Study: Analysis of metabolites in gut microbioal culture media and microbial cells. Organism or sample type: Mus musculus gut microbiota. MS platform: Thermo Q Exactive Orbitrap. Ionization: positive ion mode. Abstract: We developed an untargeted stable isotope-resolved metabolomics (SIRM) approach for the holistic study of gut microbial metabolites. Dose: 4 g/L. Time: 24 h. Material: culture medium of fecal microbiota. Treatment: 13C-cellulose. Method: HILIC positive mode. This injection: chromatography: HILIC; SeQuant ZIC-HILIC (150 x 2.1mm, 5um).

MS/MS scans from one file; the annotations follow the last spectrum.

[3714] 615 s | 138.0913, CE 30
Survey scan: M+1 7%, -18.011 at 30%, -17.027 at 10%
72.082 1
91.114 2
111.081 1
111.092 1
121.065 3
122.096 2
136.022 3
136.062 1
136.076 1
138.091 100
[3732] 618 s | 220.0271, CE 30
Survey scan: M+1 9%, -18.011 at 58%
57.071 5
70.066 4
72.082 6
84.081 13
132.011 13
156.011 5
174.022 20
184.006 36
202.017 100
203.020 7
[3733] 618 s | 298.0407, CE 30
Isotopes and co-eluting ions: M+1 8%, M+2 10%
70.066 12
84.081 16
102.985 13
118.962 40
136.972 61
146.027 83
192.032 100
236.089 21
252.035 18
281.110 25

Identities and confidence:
3714 (138.0913): Composition C8H12NO+; not identified further.
Peak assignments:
- 138.091 C8H12NO+ (precursor)
- 121.065 C8H9O+ (loss of NH3)
- 111.081 C7H11O+ (loss of HCN)
- 72.082 C4H10N+ (loss of C4H2O)
3732 (220.0271): Ion C7H10NO5S+, likely [M+H]+ of C7H9NO5S; structure open. Likely class: Carboxylic acids and derivatives.
Structure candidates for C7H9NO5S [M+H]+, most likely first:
- O=C(O)CC1SCC(C(=O)O)NC1=O (in silico), p=0.09
- O=C(O)C=CC(=O)NC(CS)C(=O)O (in silico), p=0.04
- something else, p=0.87
Peak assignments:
- 202.017 C7H8NO4S+ (loss of H2O)
- 184.006 C7H6NO3S+ (loss of 2 H2O)
- 174.022 C6H8NO3S+ (loss of CH2O2)
- 156.011 C6H6NO2S+ (loss of CH2O2 + H2O)
- 132.011 C4H6NO2S+ (loss of C3H4O3)
- 84.081 C5H10N+
- 72.082 C4H10N+
- 70.066 C4H8N+
- 57.071 C4H9+
3733 (298.0407): Ion C9H16NO6S2+, likely [M+H]+ of C9H15NO6S2; structure open.
Structure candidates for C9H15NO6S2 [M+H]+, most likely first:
- CC(NC(CSSCCC(=O)O)C(=O)O)C(=O)O (in silico), p=0.21
- something else, p=0.79
Peak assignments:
- 252.035 C8H14NO4S2+ (loss of CH2O2)
- 192.032 C6H10NO4S+
- 146.027 C5H8NO2S+
- 136.972 C3H5O2S2+
- 118.962 C3H3OS2+
- 102.985 C3H3O2S+
- 84.081 C5H10N+
- 70.066 C4H8N+
